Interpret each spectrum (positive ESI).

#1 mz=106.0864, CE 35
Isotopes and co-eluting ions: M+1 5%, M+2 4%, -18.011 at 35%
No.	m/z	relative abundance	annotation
1	70.0655	100	C4H8N+ (loss of 2 H2O)
2	88.0761	94	C4H10NO+ (loss of H2O)
3	106.0868	86	C4H12NO2+ precursor
4	60.0446	6	C2H6NO+ (loss of C2H6O)
Result: C4H11NO2, seen as [M+H]+; assigned to Diethanolamine, OCCNCCO. Class: Organonitrogen compounds. tR 6.7 min.
Chance of each structure for C4H11NO2 [M+H]+: 92% Diethanolamine, OCCNCCO; 8% none of these

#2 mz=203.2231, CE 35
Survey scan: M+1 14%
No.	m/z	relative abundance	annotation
1	112.1126	100
2	129.1392	54	C7H17N2+ (*CCCCNCCCN)
3	84.0813	49	C5H10N+
4	58.0655	14	C3H8N+
5	72.0812	7	C4H10N+
6	203.2242	7	C10H27N4+ precursor
Result: C10H26N4, seen as [M+H]+. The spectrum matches Spermine, NCCCNCCCCNCCCN (MSI level 2). Stereochemistry is not determined. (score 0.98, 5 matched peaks). tR 6.7 min.

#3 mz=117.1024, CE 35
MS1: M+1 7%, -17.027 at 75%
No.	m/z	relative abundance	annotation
1	100.0763	100	C5H10NO+ (loss of NH3)
2	58.0655	13	C3H8N+ (loss of C2H5NO)
3	72.0448	10	C3H6NO+ (loss of C2H7N)
Result: C5H13N2O+; most likely C5H12N2O as [M+H]+. No structure assigned. Class: Carboxylic acids and derivatives. tR 6.7 min.
Chance of each structure for C5H12N2O [M+H]+: 36% N-monoacetylalkane-alpha,omega-diamine, CC(=O)NCCCN; 7% N-(3-aminopropyl)-N-methylformamide, CN(C=O)CCCN; 57% none of these

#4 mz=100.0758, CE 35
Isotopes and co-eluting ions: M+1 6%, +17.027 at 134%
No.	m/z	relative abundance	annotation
1	100.0762	100	C5H10NO+ precursor
2	72.0448	12	C3H6NO+ (loss of C2H4)
3	58.0655	7	C3H8N+ (loss of C2H2O)
4	55.0544	3	C4H7+ (loss of CH3NO)
5	59.0606	3
6	83.0858	1
Result: Composition C5H10NO+; not identified further. May be an in-source fragment. tR 6.8 min.

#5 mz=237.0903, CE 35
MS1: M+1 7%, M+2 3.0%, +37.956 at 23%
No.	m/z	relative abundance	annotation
1	56.0498	100	C3H6N+
2	102.0555	34	C4H8NO2+
3	136.0432	30	C4H10NO2S+
4	237.0913	16	C8H17N2O4S+ precursor
5	74.0603	10	C3H8NO+
6	90.0374	10	C3H8NS+
7	74.0239	5	C2H4NO2+
8	162.8996	4
9	174.7957	4
10	123.0763	4	C3H11N2O3+
11	90.0732	4
12	96.0226	4
13	229.2853	4
Result: C8H17N2O4S+; most likely C8H16N2O4S as [M+H]+. No structure assigned. Class: Carboxylic acids and derivatives. tR 6.9 min.
Chance of each structure for C8H16N2O4S [M+H]+: 46% homolanthionine, NC(CCSCCC(N)C(=O)O)C(=O)O; 54% none of these

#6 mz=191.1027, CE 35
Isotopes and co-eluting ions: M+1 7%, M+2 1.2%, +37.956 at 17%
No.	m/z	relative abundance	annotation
1	128.0711	100	C6H10NO2+ (loss of CH5NO2)
2	82.0655	53	C5H8N+
3	84.0812	11	C5H10N+
4	55.0546	11	C4H7+
5	191.1031	8	C7H15N2O4+ precursor
6	56.0498	5	C3H6N+
7	173.0923	4	C7H13N2O3+ (loss of H2O)
8	100.0759	3	C5H10NO+ (loss of C2H5NO3)
Result: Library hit: 2,6-diaminopimelic acid; C7H14N2O4; [M+H]+; NC(CCCC(N)C(=O)O)C(=O)O. A positional isomer or stereoisomer could give the same spectrum. (Organic acids and derivatives > Carboxylic acids and derivatives). tR 6.9 min.

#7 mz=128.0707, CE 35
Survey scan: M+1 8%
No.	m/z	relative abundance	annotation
1	82.0655	100	C5H8N+ (loss of CH2O2)
2	55.0546	76	C4H7+ (loss of C2H3NO2)
3	128.0711	31	C6H10NO2+ precursor
4	84.0810	9	C5H10N+ (loss of CO2)
5	100.0758	3
6	85.0844	3
Result: Composition C6H10NO2+; not identified further. May be an in-source fragment. tR 6.9 min.

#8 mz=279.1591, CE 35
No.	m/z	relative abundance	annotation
1	149.0239	100	C8H5O3+
2	59.0495	40	C3H7O+
3	178.8740	34
4	103.0758	28	C5H11O2+
5	219.0578	24
6	57.0702	23	C4H9+
7	71.0857	14	C5H11+
8	176.8757	13
9	201.0468	10
10	60.0527	9
11	85.1015	8	C6H13+
12	121.0861	7	C5H13O3+
13	96.9281	5
14	94.9300	5
15	121.0287	4	C7H5O2+
16	86.1049	4
17	173.0522	4
18	210.9155	4
19	104.0789	4
20	132.9102	3
21	214.7738	3
22	152.1823	3
Result: Composition C16H23O4+; not identified further. Class: Benzene and substituted derivatives. tR 7.1 min.
Chance of each structure for C16H22O4 [M+H]+: 7% Octyl hydrogen phthalate, CCCCCCCCOC(=O)c1ccccc1C(=O)O; 6% Dibutyl phthalate, CCCCOC(=O)c1ccccc1C(=O)OCCCC; 4% Diisobutyl phthalate, CC(C)COC(=O)c1ccccc1C(=O)OCC(C)C; 83% none of these

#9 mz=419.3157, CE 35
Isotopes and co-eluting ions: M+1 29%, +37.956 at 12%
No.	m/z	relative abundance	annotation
1	149.0237	100	C8H5O3+
2	176.8760	81
3	71.0858	43	C5H11+
4	178.8743	21
5	85.1015	21	C6H13+
6	136.9406	19
7	57.0702	19	C4H9+
8	337.1251	12
9	195.8600	10
10	89.9887	10
11	290.7391	10
Result: C26H43O4+; most likely C26H42O4 as [M+H]+. No structure assigned. tR 7.1 min.
Chance of each structure for C26H42O4 [M+H]+: 20% Diisononyl phthalate, CC(C)CCCCCCOC(=O)c1ccccc1C(=O)OCCCCCCC(C)C; 7% Dinonyl phthalate, CCCCCCCCCOC(=O)c1ccccc1C(=O)OCCCCCCCCC; 7% Maxacalcitol, C=C1C(=CC=C2CCCC3(C)C2CCC3C(C)OCCC(C)(C)O)CC(O)CC1O; 6% Octyl decyl phthalate, CCCCCCCCCCOC(=O)c1ccccc1C(=O)OCCCCCCCC; 4% Bis(3,5,5-trimethylhexyl) phthalate, CC(CCOC(=O)c1ccccc1C(=O)OCCC(C)CC(C)(C)C)CC(C)(C)C; 56% none of these

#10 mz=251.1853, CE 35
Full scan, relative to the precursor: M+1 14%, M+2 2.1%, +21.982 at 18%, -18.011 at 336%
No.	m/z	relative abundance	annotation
1	59.0495	100	C3H7O+
2	144.9278	22
3	57.0337	18	C3H5O+
4	128.9542	10
5	117.0916	9	C6H13O2+
6	141.0900	6
7	96.9915	6
8	234.8996	6
9	176.2181	6
10	189.9287	5
11	141.0211	5
12	244.2044	5
13	187.0358	5
Result: C12H27O5+; most likely C12H26O5 as [M+H]+. No structure assigned. tR 7.6 min.
Chance of each structure for C12H26O5 [M+H]+: 45% Tetrapropylene glycol, CC(O)COC(C)COC(C)COC(C)CO; 7% CC(O)COC(C)COCC(C)OCC(C)O; 6% 3-[3-[3-(3-hydroxypropoxy)propoxy]propoxy]propan-1-ol, OCCCOCCCOCCCOCCCO; 42% none of these

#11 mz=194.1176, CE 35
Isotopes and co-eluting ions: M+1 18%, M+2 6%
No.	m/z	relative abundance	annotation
1	135.0445	100	C8H7O2+ (loss of C3H9N)
2	194.1182	59	C11H16NO2+ precursor
3	107.0496	50	C7H7O+ (loss of C4H9NO)
4	59.0494	43	C3H7O+
5	58.0654	24	C3H8N+
6	110.0714	14
7	124.0138	9
Result: Composition C11H16NO2+; not identified further. tR 7.8 min.
Chance of each structure for C11H16NO2 [M]+: 33% (4-carboxyphenyl)methyl-trimethylazanium, C[N+](C)(C)Cc1ccc(C(=O)O)cc1; 67% none of these

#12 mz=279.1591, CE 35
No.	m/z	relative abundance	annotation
1	149.0238	100	C8H5O3+
2	59.0495	38	C3H7O+
3	57.0702	24	C4H9+
4	103.0758	22	C5H11O2+
5	219.0577	19
6	71.0859	11	C5H11+
7	201.0470	9
8	85.1015	8	C6H13+
9	60.0528	6
10	121.0287	5	C7H5O2+
11	104.0790	4
12	121.0863	4
13	58.0734	4
14	86.1047	3
Result: Composition C16H23O4+; not identified further. Class: Benzene and substituted derivatives. tR 8.1 min.
Chance of each structure for C16H22O4 [M+H]+: 29% Dibutyl phthalate, CCCCOC(=O)c1ccccc1C(=O)OCCCC; 7% Diisobutyl phthalate, CC(C)COC(=O)c1ccccc1C(=O)OCC(C)C; 6% Octyl hydrogen phthalate, CCCCCCCCOC(=O)c1ccccc1C(=O)O; 58% none of these

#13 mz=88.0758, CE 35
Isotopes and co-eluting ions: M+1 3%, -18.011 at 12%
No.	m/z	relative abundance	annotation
1	88.0761	100	C4H10NO+ precursor
2	60.0446	29	C2H6NO+ (loss of C2H4)
3	70.0653	28	C4H8N+ (loss of H2O)
4	69.9162	9
5	63.9869	8
Result: Composition C4H10NO+; not identified further. tR 8.2 min.
Chance of each structure for C4H9NO [M+H]+: 26% 3-methylazetidin-2-ol, CC1CNC1O; 12% Butyramide, CCCC(N)=O; 11% N-ethylacetamide, CCNC(C)=O; 51% none of these

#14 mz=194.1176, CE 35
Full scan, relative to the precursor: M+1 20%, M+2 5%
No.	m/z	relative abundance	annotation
1	135.0446	100	C8H7O2+ (loss of C3H9N)
2	194.1182	74	C11H16NO2+ precursor
3	59.0495	71	C3H7O+
4	107.0495	69	C7H7O+ (loss of C4H9NO)
5	58.0653	40	C3H8N+
6	110.0716	14
7	140.1275	13
Result: Composition C11H16NO2+; not identified further. tR 8.4 min.
Chance of each structure for C11H16NO2 [M]+: 33% (4-carboxyphenyl)methyl-trimethylazanium, C[N+](C)(C)Cc1ccc(C(=O)O)cc1; 67% none of these

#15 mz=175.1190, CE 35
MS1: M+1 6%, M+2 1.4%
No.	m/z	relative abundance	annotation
1	70.0655	100	C4H8N+
2	60.0560	27
3	175.1196	18	C6H15N4O2+ precursor
4	116.0711	16	C5H10NO2+ (*CCCC(N)C(=O)O)
5	130.0979	9	C5H12N3O+ (loss of CH3NO)
6	158.0925	5	C6H12N3O2+ (loss of NH3)
7	72.0810	4	C4H10N+
Result: Putatively Arginine (C6H14N4O2, [M+H]+): N=C(N)NCCCC(N)C(=O)O A positional isomer or stereoisomer could give the same spectrum. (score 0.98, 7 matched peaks). tR 8.6 min.

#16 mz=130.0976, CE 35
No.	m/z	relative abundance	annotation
1	70.0655	100	C4H8N+ (loss of CH4N2O)
2	84.0812	13
3	71.0493	7	C4H7O+ (loss of CH5N3)
4	112.0872	6	C5H10N3+ (loss of H2O)
5	130.0980	4	C5H12N3O+ precursor
6	60.0558	4
Result: Composition C5H12N3O+; not identified further. May be an in-source fragment. tR 8.6 min.

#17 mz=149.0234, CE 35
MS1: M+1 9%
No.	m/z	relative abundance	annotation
1	65.0388	100	C5H5+ (loss of C3O3)
2	149.0239	91	C8H5O3+ precursor
3	58.0654	29
4	65.0405	24
5	62.0732	23
Result: Composition C8H5O3+; not identified further. May be an in-source fragment. tR 9.0 min.

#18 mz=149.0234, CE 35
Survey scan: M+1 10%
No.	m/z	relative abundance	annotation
1	149.0237	100	C8H5O3+ precursor
2	65.0388	87	C5H5+ (loss of C3O3)
3	121.0288	38	C7H5O2+ (loss of CO)
4	66.9331	29
5	142.0692	27
6	54.9194	27
7	143.8355	24
Result: Composition C8H5O3+; not identified further. tR 9.6 min.

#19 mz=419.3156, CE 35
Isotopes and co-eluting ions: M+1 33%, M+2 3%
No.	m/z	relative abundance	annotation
1	149.0238	100	C8H5O3+
2	71.0859	61	C5H11+
3	85.1014	29	C6H13+
4	57.0701	25	C4H9+
5	112.8961	14
6	80.1047	8
7	167.0342	7	C8H7O4+
8	104.0524	7
9	158.9641	6
Result: The ion is best explained as C26H43O4+. tR 11.2 min.

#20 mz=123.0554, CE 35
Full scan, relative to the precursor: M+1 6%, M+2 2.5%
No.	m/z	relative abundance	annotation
1	123.0558	100	C6H7N2O+ precursor
2	80.0499	79	C5H6N+ (loss of HNCO)
3	96.0448	15	C5H6NO+ (loss of HCN)
4	56.0498	9	C3H6N+ (loss of C3HNO)
5	78.0341	7	C5H4N+ (loss of CH3NO)
6	59.0868	7
Result: C6H7N2O+; most likely C6H6N2O as [M+H]+. No structure assigned. tR 13.0 min.
Chance of each structure for C6H6N2O [M+H]+: 48% Nicotinamide, NC(=O)c1cccnc1; 20% Isonicotinamide, NC(=O)c1ccncc1; 32% none of these

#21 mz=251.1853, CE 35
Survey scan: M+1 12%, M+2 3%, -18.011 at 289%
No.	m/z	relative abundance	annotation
1	59.0495	100	C3H7O+
2	176.8757	20
3	57.0337	18	C3H5O+
4	94.9297	10
5	147.1895	6
6	105.9317	6
7	52.9922	6
8	130.0029	6
9	93.0324	6
10	58.0788	5
11	151.8623	5
Result: Composition C12H27O5+; not identified further. This ion alone may not settle the call. tR 14.4 min.

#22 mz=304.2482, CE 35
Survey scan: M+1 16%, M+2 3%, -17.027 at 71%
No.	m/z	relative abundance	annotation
1	111.1173	100	C8H15+
2	69.0703	85	C5H9+
3	199.1696	13	C12H23O2+
4	112.8961	7
5	114.8935	6
6	55.0545	4
7	211.8298	3
8	83.0858	3
9	71.1029	3
10	302.3635	3
11	56.9918	3
Result: C16H30O4, seen as [M+NH4]+; assigned to 2,2,4-Trimethyl-1,3-pentadienol diisobutyrate, CC(C)C(=O)OCC(C)(C)C(OC(=O)C(C)C)C(C)C. Class: Carboxylic acids and derivatives. tR 15.7 min.
Chance of each structure for C16H30O4 [M+NH4]+: 90% 2,2,4-Trimethyl-1,3-pentadienol diisobutyrate, CC(C)C(=O)OCC(C)(C)C(OC(=O)C(C)C)C(C)C; 10% none of these

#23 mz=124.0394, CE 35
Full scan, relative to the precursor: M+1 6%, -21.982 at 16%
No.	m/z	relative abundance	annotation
1	124.0398	100	C6H6NO2+ precursor
2	80.0498	69	C5H6N+ (loss of CO2)
3	96.0448	31	C5H6NO+ (loss of CO)
4	78.0341	20	C5H4N+ (loss of CH2O2)
5	81.0537	13
6	65.0239	12
7	86.9136	11
Result: Composition C6H6NO2+; not identified further. Class: Pyridines and derivatives. tR 16.2 min.

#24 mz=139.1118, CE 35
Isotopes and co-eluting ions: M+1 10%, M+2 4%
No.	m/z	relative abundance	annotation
1	69.0339	100	C4H5O+ (loss of C5H10)
2	139.1122	81	C9H15O+ precursor
3	97.0650	13	C6H9O+ (loss of C3H6)
4	94.9299	13
5	121.0400	11
6	93.0451	11
7	55.0544	11	C4H7+ (loss of C5H8O)
8	79.0545	9	C6H7+ (loss of C3H8O)
9	83.0493	7	C5H7O+ (loss of C4H8)
10	95.0496	7
11	136.9894	6
12	105.0698	6	C8H9+ (loss of CH6O)
Result: Formula C9H14O, ion [M+H]+. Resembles Isophorone (CC1=CC(=O)CC(C)(C)C1) but not peak for peak; possibly an isomer. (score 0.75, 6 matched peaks). tR 16.7 min.

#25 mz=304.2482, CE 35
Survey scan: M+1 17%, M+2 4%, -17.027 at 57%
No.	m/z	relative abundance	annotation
1	111.1173	100	C8H15+
2	69.0703	73	C5H9+
3	199.1705	16	C12H23O2+
4	55.0545	5	C4H7+
5	112.8961	4
Result: C16H30O4, seen as [M+NH4]+; assigned to 2,2,4-Trimethyl-1,3-pentadienol diisobutyrate, CC(C)C(=O)OCC(C)(C)C(OC(=O)C(C)C)C(C)C. Class: Carboxylic acids and derivatives. tR 17.0 min.
Chance of each structure for C16H30O4 [M+NH4]+: 91% 2,2,4-Trimethyl-1,3-pentadienol diisobutyrate, CC(C)C(=O)OCC(C)(C)C(OC(=O)C(C)C)C(C)C; 9% none of these

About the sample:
Species: Vibrio cholerae
Acquired on: Thermo Fusion Orbitrap
Sample metadata: genotype: wild type; strain: N16961 background; material: bacterial cells; method: hilic pos; sample source: Bacterial origin
Data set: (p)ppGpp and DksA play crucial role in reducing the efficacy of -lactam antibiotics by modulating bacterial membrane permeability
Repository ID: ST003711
